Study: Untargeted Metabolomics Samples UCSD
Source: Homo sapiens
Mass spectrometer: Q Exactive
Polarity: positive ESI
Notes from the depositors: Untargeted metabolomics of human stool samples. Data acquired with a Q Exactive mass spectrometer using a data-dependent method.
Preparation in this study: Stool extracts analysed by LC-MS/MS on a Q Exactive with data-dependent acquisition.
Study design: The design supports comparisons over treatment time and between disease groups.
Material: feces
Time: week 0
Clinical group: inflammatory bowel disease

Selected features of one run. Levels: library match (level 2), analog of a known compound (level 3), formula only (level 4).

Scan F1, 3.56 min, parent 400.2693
55.0547	3	C4H7+
57.0339	3	C3H5O+
57.0703	3	C4H9+
60.0812	25	C3H10N+
67.0546	7	C5H7+
69.0702	13	C5H9+
71.0858	6	C5H11+
72.0811	4	C4H10N+
79.0543	9	C6H7+
81.0700	18	C6H9+
83.0855	5	C6H11+
85.0284	36	C4H5O2+
91.0542	6	C7H7+
93.0698	12	C7H9+
95.0855	20	C7H11+
97.0647	6	C6H9O+
99.0805	6	C6H11O+
105.0335	7	C7H5O+
105.0700	6	C8H9+
107.0856	7	C8H11+
109.1013	8	C8H13+
111.0442	3	C6H7O2+
119.0857	12	C9H11+
121.1013	4	C9H13+
123.0805	3	C8H11O+
129.0547	3	C6H9O3+
133.1014	7	C10H13+
135.1171	18	C10H15+
144.1023	8	C7H14NO2+
153.1273	12	C10H17O+
161.1324	20	C12H17+
179.1431	11	C12H19O+
197.1539	5	C12H21O2+
221.1541	3	C14H21O2+
323.1856	4	C18H27O5+
400.2692	100	C21H38NO6+ (precursor)
Call: Fragments are those of a acylcarnitine. Mass fits CAR 14:2;O2, C21H37NO6, as [M+H]+. Only the carbons, unsaturation and extra oxygens of the chain are known.

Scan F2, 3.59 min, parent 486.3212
60.0812	11	C3H10N+
69.0702	4
77.8754	3
79.0545	5	C6H7+
81.0698	5	C6H9+
84.0807	5	C5H10N+
85.0284	100	C4H5O2+
90.9766	5
91.8913	3
93.0698	7	C7H9+
95.0855	6	C7H11+
107.0856	5	C8H11+
121.1012	6	C9H13+
130.0865	8	C6H12NO2+
131.0858	3
135.1169	4
144.1018	14	C7H14NO2+
157.0495	3
159.1161	3
177.1638	4
225.0935	3
243.9989	3
305.8045	3
307.1906	4	C18H27O4+
329.9760	3
350.3792	3
465.1110	3
486.3206	22	C29H44NO5+ (precursor)
Call: The ion is C29H44NO5+.

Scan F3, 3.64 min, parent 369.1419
55.0308	3
63.9217	4
73.0407	3
82.9706	3
85.0537	3
90.9767	3
93.0701	3
133.9549	3
138.1283	8	C9H16N+
184.1336	24	C10H18NO2+
190.8375	3
193.9084	4
201.8898	3
209.9752	3
210.1131	5	C11H16NO3+
235.2055	4
255.1745	6
257.8505	3
273.1846	5
325.2488	11
337.1156	100	C17H18N2NaO4+
338.1189	15
348.0831	3
356.8558	4
369.1421	5	C18H22N2NaO5+ (precursor)
Call: Likely formula C18H22N2O5 ([M+Na]+, ion C18H22N2NaO5+). Another ion of the same compound would help confirm this.

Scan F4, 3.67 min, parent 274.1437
55.0547	3	C4H7+
69.0702	6	C5H9+
70.0655	3	C4H8N+
73.9269	3
73.9867	3	CNO3+
81.0700	4	C6H9+
83.0859	4	C6H11+
86.0964	9	C5H12N+
90.9766	3
95.0855	4	C7H11+
98.0601	4	C5H8NO+
101.0596	4	C5H9O2+
102.0553	5	C4H8NO2+
112.0757	7	C6H10NO+
123.0441	7	C7H7O2+
133.1012	5	C10H13+
137.0600	12	C8H9O2+
143.0491	4	C10H7O+
144.0445	35	C9H6NO+
152.1070	5	C9H14NO+
161.0596	7	C10H9O2+
171.0441	5	C11H7O2+
189.0547	58	C11H9O3+
190.0582	7
203.0705	41	C12H11O3+
224.1178	4
228.9609	4
230.0362	5
232.9279	5
274.1436	100	C16H20NO3+ (precursor)
Call: Likely formula C16H19NO3 ([M+H]+, ion C16H20NO3+).
Ranked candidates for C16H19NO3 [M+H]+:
- 48% O=C(C=CC=Cc1ccc(O)c(O)c1)N1CCCCC1
- 52% not listed

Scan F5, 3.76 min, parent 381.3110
64.9370	11
64.9777	13
70.0654	22	C4H8N+
72.0810	87	C4H10N+
91.8918	20
93.0700	22	C7H9+
95.0854	16	C7H11+
116.0711	17	C5H10NO2+
131.9118	14
145.1018	19	C11H13+
147.0443	32	C9H7O2+
300.2694	16	C21H34N+
326.3427	17
341.0516	18
346.2740	58	C22H36NO2+
349.2988	14
351.1641	15
363.2997	100	C22H39N2O2+
379.1113	17
Call: The ion is C22H41N2O3+.

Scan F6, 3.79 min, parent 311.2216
60.0812	7
67.0545	7	C5H7+
81.0700	13	C6H9+
85.0284	100	C4H5O2+
90.9766	4
91.8910	3
93.0697	4	C7H9+
95.0490	7	C6H7O+
95.0855	5	C7H11+
97.0647	5	C6H9O+
105.0700	3
107.0855	2
109.0649	3
109.1013	4	C8H13+
121.1012	4	C9H13+
123.0805	4	C8H11O+
123.1169	15	C9H15+
124.8908	2
133.1015	4
137.0964	2
151.1118	16	C10H15O+
169.1222	7	C10H17O2+
181.0832	2
185.1858	2
232.7938	3
248.9000	4
253.1432	31	C14H21O4+
254.1464	4
293.2101	4
311.2200	3	C18H31O4+ (precursor)
Call: The ion is C18H31O4+.

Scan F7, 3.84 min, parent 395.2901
58.0655	3
67.0545	9	C5H7+
69.0701	3
70.0653	100	C4H8N+
71.0687	4
81.0699	8	C6H9+
87.0917	50	C4H11N2+
88.0756	14	C4H10NO+
88.0950	2
95.0854	3
109.1012	4
123.1169	3
135.0806	2
147.0805	6	C10H11O+
151.0752	5	C9H11O2+
157.1012	2
161.0960	2
163.0752	6	C10H11O2+
165.0909	3
175.0754	5	C11H11O2+
175.1117	3
180.1020	3
203.1069	2
227.1792	4
245.1898	9	C17H25O+
247.2054	3
255.1741	4
273.1844	6
330.2424	17	C21H32NO2+
331.2458	4
359.2689	34	C22H35N2O2+
360.2523	4	C22H34NO3+
360.2724	7
377.2794	46	C22H37N2O3+
378.2829	12
395.2901	16	C22H39N2O4+ (precursor)
Call: Likely formula C22H38N2O4 ([M+H]+, ion C22H39N2O4+).

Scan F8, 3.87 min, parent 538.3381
81.0699	9
84.0443	19	C4H6NO+
102.0549	19	C4H8NO2+
105.0699	9	C8H9+
107.0855	6	C8H11+
109.1011	5
121.1013	6
130.0500	44	C5H8NO3+
133.1012	8	C10H13+
135.1169	6
145.1012	8	C11H13+
148.0605	100	C5H10NO4+
149.0640	6
157.1011	7	C12H13+
159.1165	9	C12H15+
171.1170	5	C13H15+
185.1328	6	C14H17+
199.1486	9	C15H19+
205.0864	5
209.1328	25	C16H17+
211.1484	7	C16H19+
213.1639	15	C16H21+
225.1637	6	C17H21+
227.1429	18	C16H19O+
227.1792	9	C17H23+
230.1022	8	C10H16NO5+
237.1634	5	C18H21+
293.2263	6	C22H29+
295.2417	8	C22H31+
319.2418	36
320.2453	11
327.1953	8
337.2523	63
338.2552	14
484.3049	28	C29H42NO5+
485.3090	14
Call: Putatively Glu-CA (C29H47NO8, [M+H]+): CC(CCC(=O)NC(CCC(=O)O)C(=O)O)C1CCC2C3C(O)CC4CC(O)CCC4(C)C3CC(O)C12C

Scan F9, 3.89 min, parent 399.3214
56.0499	3
58.0655	23	C3H8N+
67.0545	10	C5H7+
69.0702	4
70.0654	100	C4H8N+
71.0687	7
81.0699	21	C6H9+
86.0602	3
87.0917	9	C4H11N2+
88.0756	10	C4H10NO+
91.8917	4
93.0700	5	C7H9+
95.0854	15	C7H11+
107.0857	4	C8H11+
109.1012	11	C8H13+
119.0859	4	C9H11+
121.1014	6	C9H13+
123.1167	7	C9H15+
126.0916	5	C7H12NO+
133.1013	5	C10H13+
135.1170	7	C10H15+
137.1329	5	C10H17+
147.1171	3
149.1328	4	C11H17+
154.0862	6	C8H12NO2+
168.1020	4	C9H14NO2+
231.2103	8
259.2058	4
316.2632	18	C21H34NO+
317.2672	4
334.2736	17	C21H36NO2+
335.2777	5
363.3001	83	C22H39N2O2+
364.3037	23
381.3105	32	C22H41N2O3+
382.3142	8
Call: Likely formula C22H42N2O4 ([M+H]+, ion C22H43N2O4+).

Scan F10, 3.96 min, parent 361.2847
55.0546	5	C4H7+
67.0545	26	C5H7+
69.0701	11	C5H9+
70.0653	5	C4H8N+
72.0810	100	C4H10N+
81.0699	25	C6H9+
90.9766	27
95.0854	7	C7H11+
109.1011	10	C8H13+
123.0803	5	C8H11O+
123.1169	7	C9H15+
129.0697	6	C10H9+
135.0805	5	C9H11O+
143.0854	5	C11H11+
147.0806	18	C10H11O+
151.0753	16	C9H11O2+
157.1010	5	C12H13+
158.9641	13
161.0960	8	C11H13O+
163.0751	15	C10H11O2+
175.0754	17	C11H11O2+
175.1119	7	C12H15O+
185.0964	5	C13H13O+
194.1178	6	C11H16NO2+
218.1174	5	C13H16NO2+
226.9515	5
227.1789	10	C17H23+
245.1897	16	C17H25O+
255.1740	8
273.1847	17	C18H25O2+
290.2109	19	C18H28NO2+
325.2927	11
342.3191	4
344.2579	50	C22H34NO2+
345.2615	11
361.2846	94	C22H37N2O2+ (precursor)
Call: Likely formula C22H36N2O2 ([M+H]+, ion C22H37N2O2+).

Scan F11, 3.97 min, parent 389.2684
55.0546	5	C4H7+
71.0858	5	C5H11+
81.0699	7	C6H9+
95.0854	10	C7H11+
101.0597	8	C5H9O2+
105.0698	7	C8H9+
107.0856	8	C8H11+
119.0857	6	C9H11+
131.0858	5	C10H11+
133.1014	5	C10H13+
143.0856	5	C11H11+
145.1014	9	C11H13+
149.0233	38	C8H5O3+
157.1013	6	C12H13+
159.1168	11	C12H15+
183.1171	6	C14H15+
185.1325	7	C14H17+
197.1328	10	C15H17+
199.1485	7	C15H19+
211.1484	7	C16H19+
225.1633	7	C17H21+
227.1429	6	C16H19O+
235.1480	7
243.1376	8	C16H19O2+
245.1534	13	C16H21O2+
253.1583	6
259.1692	8	C17H23O2+
271.1690	11	C18H23O2+
297.1836	6
307.2422	6	C23H31+
317.2260	7	C24H29+
335.2367	15	C24H31O+
353.2472	100	C24H33O2+
354.2505	29
371.2578	57	C24H35O3+
372.2612	16
Call: The ion is C24H37O4+. Class: Steroids and steroid derivatives.

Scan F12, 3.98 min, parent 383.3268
60.0812	7	C3H10N+
64.9778	8
70.0654	19	C4H8N+
72.0809	53	C4H10N+
81.0336	7	C5H5O+
81.0701	15	C6H9+
85.0285	57	C4H5O2+
86.9754	6
90.9766	7
91.8901	11
91.8924	7
93.0699	14	C7H9+
95.0856	19	C7H11+
107.0858	8	C8H11+
109.1013	15	C8H13+
123.0418	14
133.1014	7	C10H13+
137.0576	8
141.1459	8
145.0496	14
145.1015	7	C11H13+
153.0262	6
163.1481	14	C12H19+
198.7968	7
212.0816	7
348.2892	51	C22H38NO2+
365.3157	100	C22H41N2O2+
366.3199	25
Call: Likely formula C22H42N2O3 ([M+H]+, ion C22H43N2O3+).

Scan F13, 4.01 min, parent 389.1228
57.0703	2
71.0858	2
89.0598	2
95.0855	1
98.0355	1
100.0763	1
110.0104	1
121.1012	1
126.9823	3
133.0863	2
149.0233	21	C8H5O3+
166.1873	1
167.0339	2
172.1356	1
193.8759	1
205.8685	2
249.0258	1
280.1829	1
303.7826	1
313.0711	6	C17H13O6+
317.2255	1
330.0591	1
335.2364	3
341.0656	5	C18H13O7+
342.0679	2
343.0804	2
344.0517	3
353.2481	6
355.2623	2
359.0759	68	C18H15O8+
360.0790	13
361.0818	2
371.2574	3
374.0989	19	C19H18O8+•
375.1017	6
389.1227	100	C20H21O8+ (precursor)
Call: Likely formula C20H20O8 ([M+H]+, ion C20H21O8+). Class: Flavonoids.

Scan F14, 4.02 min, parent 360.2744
60.0812	12	C3H10N+
67.0544	2
72.0810	6	C4H10N+
81.0699	2
83.0855	2
85.0284	100	C4H5O2+
86.0317	4
91.8900	2
91.8924	2
93.0697	2
95.0853	4	C7H11+
97.0648	1
103.0389	5	C4H7O3+
107.0855	3
109.1012	3
111.0804	1
121.1015	2
123.1168	1
135.1172	1
136.9255	1
144.1018	2
145.0495	8	C6H9O4+
149.1322	1
159.1170	1
163.1481	3
181.1584	2
239.8467	1
283.1898	3
300.1423	1
301.2012	2
324.2888	4
325.2924	2
341.3161	3
342.3198	1
344.2587	2
360.2740	51	C19H38NO5+ (precursor)
Call: Lipid: CAR 12:0;O (C19H37NO5, [M+H]+).

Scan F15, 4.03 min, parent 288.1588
69.0701	3
84.0808	4
86.0964	4
112.0757	7	C6H10NO+
115.0542	2
137.0599	20	C8H9O2+
138.0632	2
143.0493	3
147.0805	1
151.0993	1
152.1070	2
160.0517	2
161.0600	1
171.0441	3
175.0754	4	C11H11O2+
188.0469	1
203.0705	100	C12H11O3+
204.0737	13
288.1591	59	C17H22NO3+ (precursor)
Call: The ion is C17H22NO3+. Class: Phenols.

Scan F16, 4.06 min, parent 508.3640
81.0700	2
95.0854	3
100.0756	100	C5H10NO+
101.0597	9	C5H9O2+
101.0790	6
107.0856	3
109.1013	3
118.0863	32	C5H12NO2+
131.0859	2
133.1014	2
135.1170	2
143.0858	2
145.1013	3
147.1170	2
159.1169	3
171.1169	2
185.1326	2
199.1483	4	C15H19+
200.1284	16	C10H18NO3+
209.1323	6	C16H17+
211.1485	2
213.1637	7	C16H21+
225.1636	2
227.1428	7	C16H19O+
227.1795	5	C17H23+
241.1953	2
295.2421	2
319.2417	10
320.2455	3
337.2524	20
338.2555	7
454.3311	39	C29H44NO3+
455.3348	14
472.3415	9	C29H46NO4+
473.3451	3
490.3527	4	C29H48NO5+
Call: [M+H]+ of C29H49NO6: Val-CA, CC(C)C(NC(=O)CCC(C)C1CCC2C3C(O)CC4CC(O)CCC4(C)C3CC(O)C12C)C(=O)O, or an isomer much like it. Class: Steroids and steroid derivatives.

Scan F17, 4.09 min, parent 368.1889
54.0213	7
67.0546	17	C5H7+
79.0543	16	C6H7+
81.0700	8	C6H9+
86.0060	9	C3H4NS+
88.0394	7	C3H6NO2+
90.9765	8
91.0543	11	C7H7+
93.0698	14	C7H9+
95.0855	29	C7H11+
105.0006	8	C3H5O2S+
105.0699	12	C8H9+
107.0857	9	C8H11+
116.0708	46	C5H10NO2+
117.0703	7	C9H9+
119.0856	10	C9H11+
121.1013	13	C9H13+
122.0271	11	C3H8NO2S+
131.0165	12	C5H7O2S+
131.0858	16	C10H11+
132.0116	86	C4H6NO2S+
145.1011	8	C11H13+
146.0269	9	C5H8NO2S+
159.1174	8	C12H15+
187.1483	11	C14H19+
192.0326	16	C6H10NO4S+
214.0369	8
233.1896	11	C16H25O+
258.0802	7	C11H16NO4S+
262.1625	9	C16H24NS+
264.1953	7	C16H26NO2+
267.1386	7	C18H19O2+
308.1678	48	C17H26NO2S+
309.1736	7
322.1832	28	C18H28NO2S+
368.1886	100	C19H30NO4S+ (precursor)
Call: Likely formula C19H29NO4S ([M+H]+, ion C19H30NO4S+).

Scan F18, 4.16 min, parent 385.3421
67.0546	6	C5H7+
69.0701	5	C5H9+
72.0810	66	C4H10N+
73.0650	7	C4H9O+
79.0544	5	C6H7+
81.0700	17	C6H9+
83.0857	7	C6H11+
85.0284	9	C4H5O2+
93.0698	11	C7H9+
95.0855	20	C7H11+
97.0647	6	C6H9O+
107.0856	10	C8H11+
109.1012	7	C8H13+
119.0857	7	C9H11+
121.1012	10	C9H13+
129.0912	5	C7H13O2+
133.1013	5	C10H13+
135.1170	12	C10H15+
145.1013	6	C11H13+
149.1325	5	C11H17+
159.1168	6	C12H15+
161.1324	5	C12H17+
163.1479	5	C12H19+
173.1328	5	C13H17+
213.1638	5
215.1791	5
227.1793	5
323.2729	5
332.2953	5	C22H38NO+
349.2890	7
350.3052	84	C22H40NO2+
351.3081	22
367.2994	5
367.3316	100	C22H43N2O2+
368.3351	24
385.3422	53	C22H45N2O3+ (precursor)
Call: Likely formula C22H44N2O3 ([M+H]+, ion C22H45N2O3+).
